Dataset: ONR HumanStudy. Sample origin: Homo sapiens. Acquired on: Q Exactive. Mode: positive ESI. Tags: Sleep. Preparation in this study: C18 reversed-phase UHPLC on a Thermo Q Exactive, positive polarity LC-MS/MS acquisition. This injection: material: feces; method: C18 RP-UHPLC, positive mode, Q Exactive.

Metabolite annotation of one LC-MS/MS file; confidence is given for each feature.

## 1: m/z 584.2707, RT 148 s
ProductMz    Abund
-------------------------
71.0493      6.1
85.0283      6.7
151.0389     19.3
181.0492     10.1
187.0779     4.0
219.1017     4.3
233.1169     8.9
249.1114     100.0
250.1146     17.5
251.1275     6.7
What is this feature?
C28H42NO12+; most likely C28H38O12 as [M+NH4]+. No structure assigned.
Ranked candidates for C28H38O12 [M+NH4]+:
  COc1cc(C2c3c(cc(OC)c(O)c3OC)CC(OC)C2COC2OC(C)C(O)C(O)C2O)cc(OC)c1O (in silico): 0.15
  COc1cc(C2c3c(cc(OC)c(O)c3OC)CC(CO)C2COC2OC(C)C(O)C(O)C2O)cc(OC)c1O: 0.12
  COc1cc(C2c3cc(OC)c(O)c(OC)c3CC(CO)C2COC2OC(C)C(O)C(O)C2O)cc(OC)c1O: 0.05
  COc1cc(C2c3c(cc(OC)c(O)c3OC)CC(COC3OC(C)C(O)C(O)C3O)C2CO)cc(OC)c1O: 0.03
  not listed: 0.65
Annotated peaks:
  m/z 71.0493 C4H7O+
  m/z 85.0283 C4H5O2+
  m/z 151.0389 C8H7O3+
  m/z 181.0492 C9H9O4+
  m/z 219.1017 C13H15O3+
  m/z 233.1169 C14H17O3+
  m/z 249.1114 C14H17O4+
  m/z 251.1275 C14H19O4+

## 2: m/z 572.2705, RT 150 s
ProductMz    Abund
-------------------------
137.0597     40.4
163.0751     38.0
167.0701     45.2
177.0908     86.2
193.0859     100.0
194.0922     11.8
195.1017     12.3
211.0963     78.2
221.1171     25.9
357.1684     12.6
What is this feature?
C27H42NO12+; most likely C27H38O12 as [M+NH4]+. No structure assigned.
Annotated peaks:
  m/z 137.0597 C8H9O2+
  m/z 163.0751 C10H11O2+
  m/z 167.0701 C9H11O3+
  m/z 177.0908 C11H13O2+
  m/z 193.0859 C11H13O3+
  m/z 195.1017 C11H15O3+
  m/z 211.0963 C11H15O4+
  m/z 221.1171 C13H17O3+

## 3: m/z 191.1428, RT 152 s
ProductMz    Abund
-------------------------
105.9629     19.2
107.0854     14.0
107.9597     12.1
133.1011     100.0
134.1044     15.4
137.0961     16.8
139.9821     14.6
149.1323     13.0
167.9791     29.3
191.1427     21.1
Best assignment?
Composition C13H19O+; not identified further.
Ranked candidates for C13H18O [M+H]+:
  4-ethylidene-3a,7a-dimethyl-3,7-dihydro-2H-inden-1-one, CC=C1C=CCC2(C)C(=O)CCC12C: 0.15
  4-(2,4,4-trimethylcyclohexa-1,5-dien-1-yl)but-3-en-2-one, CC(=O)C=CC1=C(C)CC(C)(C)C=C1: 0.05
  4-(2,6,6-trimethylcyclohexa-2,4-dien-1-yl)but-3-en-2-one, CC(=O)C=CC1C(C)=CC=CC1(C)C: 0.05
  4-[(4R)-4-prop-1-en-2-ylcyclohexen-1-yl]but-3-en-2-one, C=C(C)C1CC=C(C=CC(C)=O)CC1: 0.03
  not listed: 0.72
Annotated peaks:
  m/z 107.0854 C8H11+ (loss of C5H8O)
  m/z 133.1011 C10H13+ (loss of C3H6O)
  m/z 137.0961 C9H13O+ (loss of C4H6)
  m/z 149.1323 C11H17+ (loss of C2H2O)
  m/z 191.1427 precursor

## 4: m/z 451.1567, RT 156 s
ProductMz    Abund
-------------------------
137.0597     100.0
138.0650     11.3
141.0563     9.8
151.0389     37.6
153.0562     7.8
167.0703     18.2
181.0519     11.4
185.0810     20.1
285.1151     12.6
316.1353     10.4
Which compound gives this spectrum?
Unknown.

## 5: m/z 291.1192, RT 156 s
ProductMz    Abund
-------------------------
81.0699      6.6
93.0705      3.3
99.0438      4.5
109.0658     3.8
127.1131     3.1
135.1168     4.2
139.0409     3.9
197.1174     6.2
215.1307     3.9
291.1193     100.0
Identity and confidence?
Composition C14H20NaO5+; not identified further. This ion alone may not settle the call.
Annotated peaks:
  m/z 81.0699 C6H9+
  m/z 93.0705 C7H9+
  m/z 99.0438 C5H7O2+
  m/z 109.0658 C7H9O+
  m/z 135.1168 C10H15+
  m/z 197.1174 C11H17O3+ (loss of C3H3NaO2)
  m/z 291.1193 precursor

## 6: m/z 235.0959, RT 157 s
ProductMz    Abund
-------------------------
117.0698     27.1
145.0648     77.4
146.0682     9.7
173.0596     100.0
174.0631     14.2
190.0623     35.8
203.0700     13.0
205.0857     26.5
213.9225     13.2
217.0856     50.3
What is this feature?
Composition C13H15O4+; not identified further.
Annotated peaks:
  m/z 117.0698 C9H9+
  m/z 145.0648 C10H9O+ (loss of C3H6O3)
  m/z 173.0596 C11H9O2+ (loss of C2H6O2)
  m/z 203.0700 C12H11O3+ (loss of CH4O)
  m/z 205.0857 C12H13O3+ (loss of CH2O)
  m/z 217.0856 C13H13O3+ (loss of H2O)

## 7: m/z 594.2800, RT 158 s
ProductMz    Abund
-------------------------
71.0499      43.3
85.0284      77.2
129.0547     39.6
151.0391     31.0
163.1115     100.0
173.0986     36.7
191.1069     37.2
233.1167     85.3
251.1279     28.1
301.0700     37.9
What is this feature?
C26H44NO14+; most likely C26H40O14 as [M+NH4]+. No structure assigned.
Annotated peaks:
  m/z 71.0499 C4H7O+
  m/z 85.0284 C4H5O2+
  m/z 129.0547 C6H9O3+
  m/z 151.0391 C8H7O3+
  m/z 163.1115 C11H15O+
  m/z 191.1069 C12H15O2+
  m/z 233.1167 C14H17O3+
  m/z 251.1279 C14H19O4+
  m/z 301.0700 C16H13O6+

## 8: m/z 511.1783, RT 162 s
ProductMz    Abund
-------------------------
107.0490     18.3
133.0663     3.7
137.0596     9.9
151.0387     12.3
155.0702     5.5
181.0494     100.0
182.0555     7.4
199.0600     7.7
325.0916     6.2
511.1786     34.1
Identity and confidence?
C24H31O12+; most likely C24H30O12 as [M+H]+. No structure assigned. Likely class: Tannins.
Annotated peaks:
  m/z 107.0490 C7H7O+
  m/z 137.0596 C8H9O2+
  m/z 151.0387 C8H7O3+
  m/z 155.0702 C8H11O3+
  m/z 181.0494 C9H9O4+
  m/z 199.0600 C9H11O5+
  m/z 325.0916 C15H17O8+
  m/z 511.1786 precursor

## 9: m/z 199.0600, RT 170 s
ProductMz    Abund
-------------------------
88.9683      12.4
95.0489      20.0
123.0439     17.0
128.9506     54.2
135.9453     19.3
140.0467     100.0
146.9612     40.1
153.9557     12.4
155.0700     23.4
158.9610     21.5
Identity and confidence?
C9H11O5+; most likely C9H10O5 as [M+H]+. No structure assigned. Likely class: Benzene and substituted derivatives.
Ranked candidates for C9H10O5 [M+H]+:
  Syringic acid, COc1cc(C(=O)O)cc(OC)c1O: 0.30
  3-Hydroxy-4,5-dimethoxybenzoic acid, COc1cc(C(=O)O)cc(O)c1OC: 0.19
  not listed: 0.51
Annotated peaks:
  m/z 95.0489 C6H7O+
  m/z 123.0439 C7H7O2+ (loss of C2H4O3)
  m/z 155.0700 C8H11O3+ (loss of CO2)

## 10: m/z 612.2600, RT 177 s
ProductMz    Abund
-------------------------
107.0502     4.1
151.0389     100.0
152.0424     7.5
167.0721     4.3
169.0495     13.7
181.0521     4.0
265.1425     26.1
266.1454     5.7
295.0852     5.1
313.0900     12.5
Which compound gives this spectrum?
C29H42NO13+; most likely C29H38O13 as [M+NH4]+. No structure assigned.
Ranked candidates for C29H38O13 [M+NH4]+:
  COc1cc(C(=O)OCC2OC(OC3CC4(C)COC(C)(C3)C4(O)C=CC(C)=CC(=O)O)C(O)C(O)C2O)ccc1O: 0.44
  not listed: 0.56
Annotated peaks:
  m/z 107.0502 C7H7O+
  m/z 151.0389 C8H7O3+
  m/z 169.0495 C8H9O4+
  m/z 265.1425 C15H21O4+
  m/z 313.0900 C14H17O8+

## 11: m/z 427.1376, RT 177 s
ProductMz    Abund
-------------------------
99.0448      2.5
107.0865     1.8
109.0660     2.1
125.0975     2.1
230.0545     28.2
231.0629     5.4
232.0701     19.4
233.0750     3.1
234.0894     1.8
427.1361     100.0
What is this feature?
C21H24NaO8+; most likely C21H24O8 as [M+Na]+. No structure assigned.
Ranked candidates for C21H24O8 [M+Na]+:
  COC(=O)C=Cc1ccc(OC(CO)C(O)c2ccc(O)c(OC)c2)c(OC)c1: 0.07
  armaosigenin, COc1cc(C(O)C(CO)Oc2c(OC)cc(C=CC=O)cc2OC)ccc1O: 0.05
  not listed: 0.88
Annotated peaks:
  m/z 99.0448 C5H7O2+
  m/z 107.0865 C8H11+
  m/z 109.0660 C7H9O+
  m/z 231.0629 C11H12NaO4+
  m/z 427.1361 precursor

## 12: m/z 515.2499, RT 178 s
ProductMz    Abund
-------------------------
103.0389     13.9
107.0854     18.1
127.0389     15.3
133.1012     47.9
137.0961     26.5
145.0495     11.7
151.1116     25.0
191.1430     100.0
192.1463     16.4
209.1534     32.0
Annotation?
C25H39O11+; most likely C25H38O11 as [M+H]+. No structure assigned. Likely class: Saccharolipids.
Ranked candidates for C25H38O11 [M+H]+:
  CC1=CC(=O)CC(C)(C)C1C=CC(C)OC1OC(CO)C(O)C(OC(=O)CC(C)(O)CC(=O)O)C1O (in silico): 0.08
  CC1=CC(=O)CC(C)(C)C1C=CC(C)OC1OC(COC(=O)CC(C)(O)CC(=O)O)C(O)C(O)C1O (in silico): 0.07
  not listed: 0.85
Annotated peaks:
  m/z 103.0389 C4H7O3+
  m/z 107.0854 C8H11+
  m/z 127.0389 C6H7O3+
  m/z 133.1012 C10H13+
  m/z 137.0961 C9H13O+
  m/z 145.0495 C6H9O4+
  m/z 151.1116 C10H15O+
  m/z 191.1430 C13H19O+
  m/z 209.1534 C13H21O2+

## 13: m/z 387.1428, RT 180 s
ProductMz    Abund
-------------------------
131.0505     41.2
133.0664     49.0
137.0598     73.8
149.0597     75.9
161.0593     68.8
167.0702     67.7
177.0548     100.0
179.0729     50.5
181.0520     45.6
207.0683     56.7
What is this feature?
Composition C21H23O7+; not identified further.
Ranked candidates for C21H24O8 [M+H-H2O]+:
  COc1cc(C=CC=O)ccc1OC(CO)C(O)c1cc(OC)c(O)c(OC)c1: 0.20
  Nitidanin, COc1cc(C2Oc3cc(C=CCO)cc(OC)c3OC2CO)cc(OC)c1O: 0.15
  C=CC(O)c1cc(OC)c2c(c1)OC(c1cc(OC)c(O)c(OC)c1)C(CO)O2: 0.04
  not listed: 0.61
Annotated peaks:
  m/z 137.0598 C8H9O2+
  m/z 149.0597 C9H9O2+
  m/z 161.0593 C10H9O2+
  m/z 167.0702 C9H11O3+
  m/z 177.0548 C10H9O3+

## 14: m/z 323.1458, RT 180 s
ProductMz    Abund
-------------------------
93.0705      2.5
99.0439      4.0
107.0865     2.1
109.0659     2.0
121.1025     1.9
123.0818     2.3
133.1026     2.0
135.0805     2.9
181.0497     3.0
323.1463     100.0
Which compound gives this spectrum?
Composition C15H24NaO6+; not identified further. This ion alone may not settle the call.
Annotated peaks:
  m/z 93.0705 C7H9+
  m/z 99.0439 C5H7O2+
  m/z 107.0865 C8H11+
  m/z 109.0659 C7H9O+
  m/z 135.0805 C9H11O+
  m/z 181.0497 C9H9O4+
  m/z 323.1463 precursor

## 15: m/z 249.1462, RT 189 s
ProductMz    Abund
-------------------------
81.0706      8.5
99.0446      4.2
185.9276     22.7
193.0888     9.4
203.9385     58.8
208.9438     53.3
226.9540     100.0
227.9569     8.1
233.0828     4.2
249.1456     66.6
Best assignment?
Unknown.

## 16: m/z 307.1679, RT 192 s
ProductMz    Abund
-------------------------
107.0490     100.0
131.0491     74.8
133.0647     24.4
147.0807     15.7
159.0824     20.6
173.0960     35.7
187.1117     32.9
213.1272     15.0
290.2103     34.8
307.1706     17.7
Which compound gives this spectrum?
Composition C21H23O2+; not identified further.
Annotated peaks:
  m/z 107.0490 C7H7O+
  m/z 131.0491 C9H7O+
  m/z 133.0647 C9H9O+
  m/z 147.0807 C10H11O+
  m/z 173.0960 C12H13O+
  m/z 187.1117 C13H15O+
  m/z 213.1272 C15H17O+ (loss of C6H6O)
  m/z 307.1706 precursor

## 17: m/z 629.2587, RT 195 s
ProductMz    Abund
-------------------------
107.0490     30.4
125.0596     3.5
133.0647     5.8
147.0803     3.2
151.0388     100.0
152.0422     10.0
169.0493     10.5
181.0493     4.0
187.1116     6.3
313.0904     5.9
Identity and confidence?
Composition C33H41O12+; not identified further.
Annotated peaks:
  m/z 107.0490 C7H7O+
  m/z 133.0647 C9H9O+
  m/z 151.0388 C8H7O3+
  m/z 169.0493 C8H9O4+
  m/z 187.1116 C13H15O+
  m/z 313.0904 C14H17O8+

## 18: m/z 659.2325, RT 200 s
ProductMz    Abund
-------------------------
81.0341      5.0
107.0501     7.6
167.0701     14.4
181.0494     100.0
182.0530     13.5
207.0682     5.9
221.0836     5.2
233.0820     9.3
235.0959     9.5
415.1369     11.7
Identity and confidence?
C33H39O14+; most likely C33H38O14 as [M+H]+. No structure assigned. Likely class: Furanoid lignans.
Annotated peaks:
  m/z 81.0341 C5H5O+
  m/z 107.0501 C7H7O+
  m/z 167.0701 C9H11O3+
  m/z 181.0494 C9H9O4+
  m/z 233.0820 C13H13O4+
  m/z 235.0959 C13H15O4+
  m/z 415.1369 C22H23O8+

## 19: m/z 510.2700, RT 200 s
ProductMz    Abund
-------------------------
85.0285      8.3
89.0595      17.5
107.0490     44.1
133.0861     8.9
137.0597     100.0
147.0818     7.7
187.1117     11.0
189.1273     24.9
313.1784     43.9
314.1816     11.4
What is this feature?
C26H40NO9+; most likely C26H36O9 as [M+NH4]+. No structure assigned.
Annotated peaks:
  m/z 85.0285 C4H5O2+
  m/z 89.0595 C4H9O2+
  m/z 107.0490 C7H7O+
  m/z 133.0861 C6H13O3+
  m/z 137.0597 C8H9O2+
  m/z 187.1117 C13H15O+
  m/z 189.1273 C13H17O+
  m/z 313.1784 C20H25O3+

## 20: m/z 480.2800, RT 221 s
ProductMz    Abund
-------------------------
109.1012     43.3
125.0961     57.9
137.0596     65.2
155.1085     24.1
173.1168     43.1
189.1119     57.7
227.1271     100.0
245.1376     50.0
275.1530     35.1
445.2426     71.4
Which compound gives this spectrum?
Composition C22H42NO10+; not identified further.
Annotated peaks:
  m/z 109.1012 C8H13+
  m/z 125.0961 C8H13O+
  m/z 137.0596 C8H9O2+
  m/z 173.1168 C9H17O3+
  m/z 189.1119 C9H17O4+
  m/z 227.1271 C12H19O4+
  m/z 245.1376 C12H21O5+
  m/z 445.2426 C22H37O9+ (loss of H2O + NH3)
